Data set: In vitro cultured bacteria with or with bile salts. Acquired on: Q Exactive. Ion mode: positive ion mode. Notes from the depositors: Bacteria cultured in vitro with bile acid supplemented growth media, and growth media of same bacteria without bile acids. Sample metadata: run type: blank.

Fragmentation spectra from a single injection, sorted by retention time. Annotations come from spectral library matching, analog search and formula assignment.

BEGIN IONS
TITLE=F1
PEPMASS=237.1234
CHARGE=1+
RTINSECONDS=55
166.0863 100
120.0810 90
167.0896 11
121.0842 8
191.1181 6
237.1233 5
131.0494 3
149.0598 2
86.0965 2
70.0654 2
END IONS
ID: The ion is C12H17N2O3+. Likely class: Carboxylic acids and derivatives.
Annotated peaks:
- 120.0810: C8H10N+
- 166.0863: C9H12NO2+ (C3H5NO lost)
- 191.1181: C11H15N2O+ (CH2O2 lost)
- 237.1233: precursor

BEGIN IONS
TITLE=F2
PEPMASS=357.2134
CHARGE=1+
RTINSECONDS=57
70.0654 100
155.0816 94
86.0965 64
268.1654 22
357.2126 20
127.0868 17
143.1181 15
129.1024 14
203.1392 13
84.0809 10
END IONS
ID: Likely formula C16H28N4O5 ([M+H]+, ion C16H29N4O5+). Likely class: Polypeptides.
Possible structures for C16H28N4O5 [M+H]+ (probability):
- CCC(C)C(NC(=O)CNC(=O)C1CCCN1)C(=O)NC(C)C(=O)O (in silico): 0.08
- CC(C)CC(NC(=O)CNC(=O)C1CCCN1)C(=O)NC(C)C(=O)O (in silico): 0.03
- something else: 0.89
Annotated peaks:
- 70.0654: C4H8N+
- 84.0809: C5H10N+
- 86.0965: C5H12N+
- 127.0868: C6H11N2O+
- 129.1024: C6H13N2O+
- 143.1181: C7H15N2O+
- 155.0816: C7H11N2O2+
- 203.1392: C9H19N2O3+
- 268.1654: C13H22N3O3+ (C3H7NO2 lost)
- 357.2126: precursor

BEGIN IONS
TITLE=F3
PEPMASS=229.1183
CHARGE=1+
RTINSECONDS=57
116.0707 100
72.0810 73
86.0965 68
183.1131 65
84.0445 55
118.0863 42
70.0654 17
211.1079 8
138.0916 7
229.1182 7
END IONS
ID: Level 2: Pyroglutamylvaline | C10H16N2O4 | [M+H]+ | CC(C)C(NC(=O)C1CCC(=O)N1)C(=O)O. (Carboxylic acids and derivatives).
Annotated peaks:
- 70.0654: C4H8N+ pyrrolinium (proline/pyrrolidine immonium)
- 72.0810: C4H10N+ valine immonium
- 84.0445: C4H6NO+ (*C1CCC(=O)N1)
- 86.0965: C5H12N+
- 116.0707: C5H10NO2+
- 118.0863: C5H12NO2+
- 138.0916: C8H12NO+ (C2H5NO3 lost)
- 183.1131: C9H15N2O2+ (CH2O2 lost)
- 211.1079: C10H15N2O3+ (H2O lost)
- 229.1182: precursor

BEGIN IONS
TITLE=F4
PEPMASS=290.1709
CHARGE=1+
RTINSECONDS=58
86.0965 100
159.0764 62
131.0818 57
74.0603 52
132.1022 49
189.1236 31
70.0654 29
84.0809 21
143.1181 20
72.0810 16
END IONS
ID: Likely formula C12H23N3O5 ([M+H]+, ion C12H24N3O5+). Likely class: Carboxylic acids and derivatives.
Possible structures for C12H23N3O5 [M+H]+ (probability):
- Thr-Gly-Leu, CC(C)CC(NC(=O)CNC(=O)C(N)C(C)O)C(=O)O: 0.29
- Thr-Gly-Ile, CCC(C)C(NC(=O)CNC(=O)C(N)C(C)O)C(=O)O: 0.13
- something else: 0.58
Annotated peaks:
- 70.0654: C4H8N+
- 72.0810: C4H10N+
- 74.0603: C3H8NO+
- 84.0809: C5H10N+
- 86.0965: C5H12N+
- 131.0818: C5H11N2O2+
- 132.1022: C6H14NO2+
- 143.1181: C7H15N2O+
- 159.0764: C6H11N2O3+
- 189.1236: C8H17N2O3+

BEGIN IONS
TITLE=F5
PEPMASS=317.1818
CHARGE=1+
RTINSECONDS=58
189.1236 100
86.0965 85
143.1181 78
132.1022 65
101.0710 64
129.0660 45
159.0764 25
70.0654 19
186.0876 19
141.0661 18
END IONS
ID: Likely formula C13H24N4O5 ([M+H]+, ion C13H25N4O5+). Likely class: Polypeptides.
Annotated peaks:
- 70.0654: C4H8N+
- 86.0965: C5H12N+
- 101.0710: C4H9N2O+
- 129.0660: C5H9N2O2+
- 132.1022: C6H14NO2+
- 141.0661: C6H9N2O2+
- 143.1181: C7H15N2O+
- 159.0764: C6H11N2O3+
- 186.0876: C7H12N3O3+
- 189.1236: C8H17N2O3+

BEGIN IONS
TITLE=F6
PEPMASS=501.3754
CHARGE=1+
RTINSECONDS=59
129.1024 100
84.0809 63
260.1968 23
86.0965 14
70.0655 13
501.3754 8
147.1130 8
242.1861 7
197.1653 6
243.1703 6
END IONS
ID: The ion is C24H49N6O5+. Likely class: Polypeptides.
Annotated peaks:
- 70.0655: C4H8N+
- 84.0809: C5H10N+
- 86.0965: C5H12N+
- 129.1024: C6H13N2O+
- 147.1130: C6H15N2O2+
- 197.1653: C11H21N2O+
- 242.1861: C12H24N3O2+
- 243.1703: C12H23N2O3+
- 260.1968: C12H26N3O3+
- 501.3754: precursor

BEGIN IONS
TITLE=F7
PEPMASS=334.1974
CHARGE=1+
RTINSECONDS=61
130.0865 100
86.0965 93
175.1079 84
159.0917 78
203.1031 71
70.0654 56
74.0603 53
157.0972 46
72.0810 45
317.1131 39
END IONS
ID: The ion is C14H28N3O6+.
Annotated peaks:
- 70.0654: C4H8N+
- 72.0810: C4H10N+
- 74.0603: C3H8NO+
- 86.0965: C5H12N+
- 130.0865: C6H12NO2+
- 157.0972: C7H13N2O2+
- 159.0917: C10H11N2+
- 175.1079: C7H15N2O3+
- 203.1031: C8H15N2O4+

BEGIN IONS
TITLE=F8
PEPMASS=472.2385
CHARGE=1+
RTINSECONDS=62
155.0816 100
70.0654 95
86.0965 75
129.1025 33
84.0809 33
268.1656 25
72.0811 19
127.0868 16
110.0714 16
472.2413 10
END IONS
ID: Likely formula C20H33N5O8 ([M+H]+, ion C20H34N5O8+). Likely class: Polypeptides.
Annotated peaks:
- 70.0654: C4H8N+
- 72.0811: C4H10N+
- 84.0809: C5H10N+
- 86.0965: C5H12N+
- 110.0714: C5H8N3+
- 127.0868: C6H11N2O+
- 129.1025: C6H13N2O+
- 155.0816: C7H11N2O2+
- 268.1656: C13H22N3O3+
- 472.2413: precursor

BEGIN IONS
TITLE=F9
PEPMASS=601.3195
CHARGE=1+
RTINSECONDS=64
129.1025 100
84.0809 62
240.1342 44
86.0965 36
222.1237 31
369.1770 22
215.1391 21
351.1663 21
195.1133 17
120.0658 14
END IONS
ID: Likely formula C26H44N6O10 ([M+H]+, ion C26H45N6O10+). Likely class: Polypeptides.
Possible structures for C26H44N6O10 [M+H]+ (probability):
- CCC(C)C(NC(=O)C(CCC(=O)O)NC(=O)C(CCCCN)NC(=O)C1CCC(=O)N1)C(=O)NC(C(=O)O)C(C)O (in silico): 0.12
- something else: 0.88
Annotated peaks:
- 84.0809: C5H10N+
- 86.0965: C5H12N+
- 120.0658: C4H10NO3+
- 129.1025: C6H13N2O+
- 195.1133: C10H15N2O2+
- 215.1391: C10H19N2O3+
- 222.1237: C11H16N3O2+
- 240.1342: C11H18N3O3+

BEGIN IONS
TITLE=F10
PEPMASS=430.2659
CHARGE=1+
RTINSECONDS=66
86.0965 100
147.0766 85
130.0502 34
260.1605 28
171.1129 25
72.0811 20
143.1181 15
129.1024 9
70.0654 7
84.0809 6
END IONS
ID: Likely formula C19H35N5O6 ([M+H]+, ion C19H36N5O6+). Likely class: Polypeptides.
Possible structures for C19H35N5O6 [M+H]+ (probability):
- CC(C)CC(NC(=O)C(NC(=O)C(C)N)C(C)C)C(=O)NC(CCC(N)=O)C(=O)O (in silico): 0.09
- CCC(C)C(NC(=O)C(NC(=O)C(C)N)C(C)C)C(=O)NC(CCC(N)=O)C(=O)O (in silico): 0.03
- something else: 0.88
Annotated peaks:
- 70.0654: C4H8N+
- 72.0811: C4H10N+
- 84.0809: C5H10N+
- 86.0965: C5H12N+
- 129.1024: C6H13N2O+
- 130.0502: C5H8NO3+
- 143.1181: C7H15N2O+
- 147.0766: C5H11N2O3+
- 171.1129: C8H15N2O2+
- 260.1605: C11H22N3O4+

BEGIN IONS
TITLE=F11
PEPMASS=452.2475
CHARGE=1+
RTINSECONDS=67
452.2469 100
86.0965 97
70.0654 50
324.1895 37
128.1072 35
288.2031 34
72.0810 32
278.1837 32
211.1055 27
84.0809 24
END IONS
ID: Likely formula C19H35N5O6 ([M+Na]+, ion C19H35N5NaO6+).
Annotated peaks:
- 70.0654: C4H8N+
- 72.0810: C4H10N+
- 84.0809: C5H10N+
- 86.0965: C5H12N+
- 128.1072: C7H14NO+
- 211.1055: C8H16N2NaO3+
- 278.1837: C13H25N3NaO2+
- 288.2031: C12H26N5O3+
- 324.1895: C14H27N3NaO4+
- 452.2469: precursor

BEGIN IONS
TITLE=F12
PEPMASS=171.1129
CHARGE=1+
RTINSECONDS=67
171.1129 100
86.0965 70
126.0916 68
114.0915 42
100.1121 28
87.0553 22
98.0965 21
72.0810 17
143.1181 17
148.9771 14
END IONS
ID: The ion is C8H15N2O2+. May be an in-source fragment of F10.
Annotated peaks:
- 72.0810: C4H10N+ (C4H5NO2 lost)
- 86.0965: C5H12N+ (C3H3NO2 lost)
- 87.0553: C3H7N2O+ (C5H8O lost)
- 98.0965: C6H12N+ (C2H3NO2 lost)
- 100.1121: C6H14N+ (C2HNO2 lost)
- 114.0915: C6H12NO+ (C2H3NO lost)
- 126.0916: C7H12NO+ (CH3NO lost)
- 143.1181: C7H15N2O+ (CO lost)
- 171.1129: precursor

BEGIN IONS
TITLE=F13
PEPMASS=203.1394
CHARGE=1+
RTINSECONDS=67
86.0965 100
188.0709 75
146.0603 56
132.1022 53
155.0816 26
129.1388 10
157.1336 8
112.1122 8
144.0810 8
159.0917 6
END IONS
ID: Likely formula C9H18N2O3 ([M+H]+, ion C9H19N2O3+). Likely class: Carboxylic acids and derivatives.
Possible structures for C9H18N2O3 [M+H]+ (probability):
- Ala-Leu, CC(C)CC(NC(=O)C(C)N)C(=O)O: 0.30
- Ala-Ile, CCC(C)C(NC(=O)C(C)N)C(=O)O: 0.10
- something else: 0.60
Annotated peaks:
- 86.0965: C5H12N+
- 112.1122: C7H14N+ (C2H5NO3 lost)
- 129.1388: C7H17N2+ (C2H2O3 lost)
- 132.1022: C6H14NO2+ (C3H5NO lost)
- 155.0816: C7H11N2O2+ (C2H8O lost)
- 157.1336: C8H17N2O+ (CH2O2 lost)

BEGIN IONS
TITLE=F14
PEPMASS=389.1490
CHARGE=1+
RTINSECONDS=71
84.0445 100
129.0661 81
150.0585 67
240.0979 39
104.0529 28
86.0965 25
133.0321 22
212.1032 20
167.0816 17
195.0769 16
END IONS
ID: Likely formula C15H24N4O6S ([M+H]+, ion C15H25N4O6S+).
Possible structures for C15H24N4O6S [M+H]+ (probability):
- CSCCC(NC(=O)C(CCC(N)=O)NC(=O)C1CCC(=O)N1)C(=O)O (in silico): 0.21
- something else: 0.79
Annotated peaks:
- 84.0445: C4H6NO+
- 86.0965: C5H12N+
- 104.0529: C4H10NS+
- 129.0661: C5H9N2O2+
- 133.0321: C5H9O2S+
- 150.0585: C5H12NO2S+
- 167.0816: C8H11N2O2+
- 195.0769: C9H11N2O3+
- 212.1032: C9H14N3O3+
- 240.0979: C10H14N3O4+

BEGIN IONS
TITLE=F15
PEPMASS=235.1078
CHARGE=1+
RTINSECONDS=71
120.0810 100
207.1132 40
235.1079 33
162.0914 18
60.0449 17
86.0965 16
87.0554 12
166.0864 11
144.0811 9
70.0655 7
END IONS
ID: The ion is C12H15N2O3+. Likely class: Carboxylic acids and derivatives.
Annotated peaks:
- 60.0449: C2H6NO+
- 70.0655: C4H8N+
- 87.0554: C3H7N2O+
- 120.0810: C8H10N+
- 144.0811: C10H10N+ (C2H5NO3 lost)
- 162.0914: C10H12NO+ (C2H3NO2 lost)
- 166.0864: C9H12NO2+ (C3H3NO lost)
- 207.1132: C11H15N2O2+ (CO lost)
- 235.1079: precursor

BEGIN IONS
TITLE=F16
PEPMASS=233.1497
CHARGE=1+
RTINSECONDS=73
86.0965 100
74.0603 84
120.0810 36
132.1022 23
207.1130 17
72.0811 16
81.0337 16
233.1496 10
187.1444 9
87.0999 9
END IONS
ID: The ion is C10H21N2O4+. Likely class: Carboxylic acids and derivatives.
Annotated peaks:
- 72.0811: C4H10N+
- 74.0603: C3H8NO+
- 81.0337: C5H5O+
- 86.0965: C5H12N+
- 120.0810: C8H10N+
- 132.1022: C6H14NO2+
- 187.1444: C9H19N2O2+ (CH2O2 lost)
- 233.1496: precursor

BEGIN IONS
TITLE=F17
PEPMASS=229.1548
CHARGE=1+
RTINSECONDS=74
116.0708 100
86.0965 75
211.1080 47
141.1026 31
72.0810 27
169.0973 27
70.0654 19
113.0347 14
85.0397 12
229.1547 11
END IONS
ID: Likely formula C11H20N2O3 ([M+H]+, ion C11H21N2O3+).
Annotated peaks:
- 70.0654: C4H8N+
- 72.0810: C4H10N+
- 85.0397: C3H5N2O+
- 86.0965: C5H12N+
- 113.0347: C4H5N2O2+
- 116.0708: C5H10NO2+
- 141.1026: C7H13N2O+ (C4H8O2 lost)
- 169.0973: C8H13N2O2+ (C3H8O lost)
- 229.1547: precursor

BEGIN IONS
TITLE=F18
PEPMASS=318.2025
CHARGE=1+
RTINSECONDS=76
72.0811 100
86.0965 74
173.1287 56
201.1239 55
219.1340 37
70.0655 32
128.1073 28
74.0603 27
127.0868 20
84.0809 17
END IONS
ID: Likely formula C14H27N3O5 ([M+H]+, ion C14H28N3O5+).
Possible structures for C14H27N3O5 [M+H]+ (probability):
- Val-Thr-Val, CC(C)C(N)C(=O)NC(C(=O)NC(C(=O)O)C(C)C)C(C)O: 0.26
- something else: 0.74
Annotated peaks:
- 70.0655: C4H8N+
- 72.0811: C4H10N+
- 74.0603: C3H8NO+
- 84.0809: C5H10N+
- 86.0965: C5H12N+
- 127.0868: C6H11N2O+
- 128.1073: C7H14NO+
- 173.1287: C8H17N2O2+
- 201.1239: C9H17N2O3+
- 219.1340: C9H19N2O4+ (C5H9NO lost)

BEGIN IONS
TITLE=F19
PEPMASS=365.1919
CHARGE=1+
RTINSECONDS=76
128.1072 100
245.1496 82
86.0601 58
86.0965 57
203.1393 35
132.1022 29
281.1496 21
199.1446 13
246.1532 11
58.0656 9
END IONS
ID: Likely formula C15H28N2O8 ([M+H]+, ion C15H29N2O8+). Likely class: Carboxylic acids and derivatives.
Annotated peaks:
- 58.0656: C3H8N+
- 86.0601: C4H8NO+
- 86.0965: C5H12N+
- 128.1072: C7H14NO+
- 132.1022: C6H14NO2+
- 199.1446: C10H19N2O2+
- 203.1393: C9H19N2O3+
- 245.1496: C11H21N2O4+
- 281.1496: C14H21N2O4+ (CH8O4 lost)

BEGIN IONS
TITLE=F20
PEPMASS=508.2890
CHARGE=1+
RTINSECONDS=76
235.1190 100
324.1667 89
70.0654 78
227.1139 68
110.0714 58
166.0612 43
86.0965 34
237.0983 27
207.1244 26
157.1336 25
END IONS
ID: Likely formula C23H37N7O6 ([M+H]+, ion C23H38N7O6+). Likely class: Polypeptides.
Possible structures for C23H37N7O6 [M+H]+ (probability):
- CC(C)CC(NC(=O)C(C)N)C(=O)N1CCCC1C(=O)NC(Cc1c[nH]cn1)C(=O)NC(C)C(=O)O: 0.28
- CCC(C)C(NC(=O)C(C)N)C(=O)N1CCCC1C(=O)NC(Cc1cnc[nH]1)C(=O)NC(C)C(=O)O (in silico): 0.08
- something else: 0.64
Annotated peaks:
- 70.0654: C4H8N+
- 86.0965: C5H12N+
- 110.0714: C5H8N3+
- 157.1336: C8H17N2O+
- 166.0612: C7H8N3O2+
- 207.1244: C10H15N4O+
- 227.1139: C9H15N4O3+
- 235.1190: C11H15N4O2+
- 237.0983: C10H13N4O3+
- 324.1667: C14H22N5O4+

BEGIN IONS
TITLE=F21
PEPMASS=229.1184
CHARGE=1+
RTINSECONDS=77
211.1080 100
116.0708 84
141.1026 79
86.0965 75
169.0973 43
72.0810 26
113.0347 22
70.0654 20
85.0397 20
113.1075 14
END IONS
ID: The ion is C10H17N2O4+. Likely class: Carboxylic acids and derivatives.
Annotated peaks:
- 70.0654: C4H8N+
- 72.0810: C4H10N+
- 85.0397: C3H5N2O+
- 86.0965: C5H12N+
- 113.0347: C4H5N2O2+
- 113.1075: C6H13N2+
- 116.0708: C5H10NO2+
- 141.1026: C7H13N2O+ (C3H4O3 lost)
- 169.0973: C8H13N2O2+ (C2H4O2 lost)
- 211.1080: C10H15N2O3+ (H2O lost)

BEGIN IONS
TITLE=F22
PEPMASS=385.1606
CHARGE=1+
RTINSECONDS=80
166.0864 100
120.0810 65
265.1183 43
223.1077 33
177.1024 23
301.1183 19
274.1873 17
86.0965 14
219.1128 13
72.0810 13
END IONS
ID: Likely formula C17H24N2O8 ([M+H]+, ion C17H25N2O8+). Likely class: Carboxylic acids and derivatives.
Possible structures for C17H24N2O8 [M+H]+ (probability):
- O=C(CNC1OC(CO)C(O)C(O)C1O)NC(Cc1ccccc1)C(=O)O (in silico): 0.15
- NCC(=O)NC(Cc1ccccc1)C(=O)OC1OC(CO)C(O)C(O)C1O (in silico): 0.03
- something else: 0.82
Annotated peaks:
- 72.0810: C4H10N+
- 86.0965: C5H12N+
- 120.0810: C8H10N+
- 166.0864: C9H12NO2+
- 177.1024: C10H13N2O+
- 219.1128: C12H15N2O2+
- 223.1077: C11H15N2O3+
- 265.1183: C13H17N2O4+
- 301.1183: C16H17N2O4+ (CH8O4 lost)

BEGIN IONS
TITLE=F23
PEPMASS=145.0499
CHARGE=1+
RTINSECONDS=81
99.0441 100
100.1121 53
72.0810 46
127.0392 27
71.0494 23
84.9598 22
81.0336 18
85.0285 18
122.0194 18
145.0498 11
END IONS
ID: The ion is C6H9O4+.
Annotated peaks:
- 71.0494: C4H7O+ (C2H2O3 lost)
- 81.0336: C5H5O+ (CH2O2 + H2O lost)
- 85.0285: C4H5O2+ (C2H4O2 lost)
- 99.0441: C5H7O2+ (CH2O2 lost)
- 127.0392: C6H7O3+ (H2O lost)
- 145.0498: precursor

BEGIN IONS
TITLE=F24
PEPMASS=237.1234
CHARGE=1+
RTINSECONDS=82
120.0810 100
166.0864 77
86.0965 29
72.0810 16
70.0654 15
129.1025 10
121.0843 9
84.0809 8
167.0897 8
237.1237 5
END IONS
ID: Likely formula C12H16N2O3 ([M+H]+, ion C12H17N2O3+). Likely class: Carboxylic acids and derivatives.
Possible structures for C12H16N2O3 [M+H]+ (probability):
- Ala-phe, CC(N)C(=O)NC(Cc1ccccc1)C(=O)O: 0.26
- beta-Ala-Phe, NCCC(=O)NC(Cc1ccccc1)C(=O)O: 0.05
- 2-[[2-(methylamino)acetyl]amino]-3-phenylpropanoic acid, CNCC(=O)NC(Cc1ccccc1)C(=O)O (in silico): 0.03
- something else: 0.66
Annotated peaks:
- 70.0654: C4H8N+
- 72.0810: C4H10N+
- 84.0809: C5H10N+
- 86.0965: C5H12N+
- 120.0810: C8H10N+
- 129.1025: C6H13N2O+
- 166.0864: C9H12NO2+ (C3H5NO lost)
- 237.1237: precursor

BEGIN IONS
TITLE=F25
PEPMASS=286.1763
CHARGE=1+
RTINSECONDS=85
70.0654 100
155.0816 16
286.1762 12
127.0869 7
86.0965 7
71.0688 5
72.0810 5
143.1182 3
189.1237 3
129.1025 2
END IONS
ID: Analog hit: Pro-ile | CCC(C)C(NC(=O)C1CCCN1)C(=O)O | [M+H]+ | delta +57.0215 | +C2H3NO. That gives C13H23N3O4 ([M+H]+). The scaffold is a hypothesis.
Annotated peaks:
- 70.0654: C4H8N+
- 72.0810: C4H10N+
- 86.0965: C5H12N+
- 127.0869: C6H11N2O+
- 129.1025: C6H13N2O+
- 143.1182: C7H15N2O+
- 189.1237: C8H17N2O3+ (C5H7NO lost)
- 286.1762: precursor

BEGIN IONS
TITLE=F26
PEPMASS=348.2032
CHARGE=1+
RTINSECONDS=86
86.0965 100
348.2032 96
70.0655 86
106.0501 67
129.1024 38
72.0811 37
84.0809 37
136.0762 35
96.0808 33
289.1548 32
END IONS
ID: Level 4: C17H25N5O3 | [M+H]+.
Annotated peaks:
- 70.0655: C4H8N+
- 72.0811: C4H10N+
- 84.0809: C5H10N+
- 86.0965: C5H12N+
- 96.0808: C6H10N+
- 106.0501: C3H8NO3+
- 129.1024: C6H13N2O+
- 136.0762: C8H10NO+
- 289.1548: C16H21N2O3+ (CH5N3 lost)
- 348.2032: precursor

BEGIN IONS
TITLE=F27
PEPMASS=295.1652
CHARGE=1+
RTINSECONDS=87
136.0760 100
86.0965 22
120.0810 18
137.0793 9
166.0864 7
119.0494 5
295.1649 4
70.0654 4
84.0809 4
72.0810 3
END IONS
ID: Neutral formula C15H22N2O4 ([M+H]+); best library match H-Tyr-Leu-OH, SMILES CC(C)CC(NC(=O)C(N)Cc1ccc(O)cc1)C(=O)O. No standard was run, so an isomer is possible. Class: Organic acids and derivatives / Carboxylic acids and derivatives.
Annotated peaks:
- 70.0654: C4H8N+
- 72.0810: C4H10N+
- 84.0809: C5H10N+
- 86.0965: C5H12N+
- 119.0494: C8H7O+
- 120.0810: C8H10N+
- 136.0760: C8H10NO+
- 166.0864: C9H12NO2+
- 295.1649: precursor

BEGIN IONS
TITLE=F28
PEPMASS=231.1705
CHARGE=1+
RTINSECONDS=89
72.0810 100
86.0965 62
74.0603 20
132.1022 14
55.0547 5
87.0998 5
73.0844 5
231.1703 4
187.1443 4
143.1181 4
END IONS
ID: Likely formula C11H22N2O3 ([M+H]+, ion C11H23N2O3+). Likely class: Carboxylic acids and derivatives.
Possible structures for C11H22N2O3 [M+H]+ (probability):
- Valylleucine, CC(C)CC(NC(=O)C(N)C(C)C)C(=O)O: 0.08
- ValylIsoleucine, CCC(C)C(NC(=O)C(N)C(C)C)C(=O)O: 0.05
- something else: 0.87
Annotated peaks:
- 55.0547: C4H7+
- 72.0810: C4H10N+
- 74.0603: C3H8NO+
- 86.0965: C5H12N+
- 132.1022: C6H14NO2+ (C5H9NO lost)
- 231.1703: precursor

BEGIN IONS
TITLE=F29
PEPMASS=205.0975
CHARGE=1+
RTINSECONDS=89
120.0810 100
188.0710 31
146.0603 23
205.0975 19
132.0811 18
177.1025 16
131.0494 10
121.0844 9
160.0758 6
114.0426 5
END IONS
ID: The ion is C11H13N2O2+. Likely class: Carboxylic acids and derivatives.
Possible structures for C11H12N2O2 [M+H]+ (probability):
- O=C1CNC(=O)C(Cc2ccccc2)N1: 0.25
- something else: 0.75
Annotated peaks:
- 120.0810: C8H10N+ (C3H3NO2 lost)
- 131.0494: C9H7O+ (C2H6N2O lost)
- 132.0811: C9H10N+ (C2H3NO2 lost)
- 146.0603: C9H8NO+ (C2H5NO lost)
- 160.0758: C10H10NO+ (CH3NO lost)
- 177.1025: C10H13N2O+ (CO lost)
- 188.0710: C11H10NO2+ (NH3 lost)
- 205.0975: precursor

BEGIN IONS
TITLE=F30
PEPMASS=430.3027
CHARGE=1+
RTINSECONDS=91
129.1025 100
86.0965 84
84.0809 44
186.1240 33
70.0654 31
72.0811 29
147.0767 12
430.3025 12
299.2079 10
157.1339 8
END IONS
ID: Likely formula C20H39N5O5 ([M+H]+, ion C20H40N5O5+).
Annotated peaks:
- 70.0654: C4H8N+
- 72.0811: C4H10N+
- 84.0809: C5H10N+
- 86.0965: C5H12N+
- 129.1025: C6H13N2O+
- 147.0767: C5H11N2O3+
- 157.1339: C8H17N2O+
- 186.1240: C8H16N3O2+
- 299.2079: C14H27N4O3+
- 430.3025: precursor
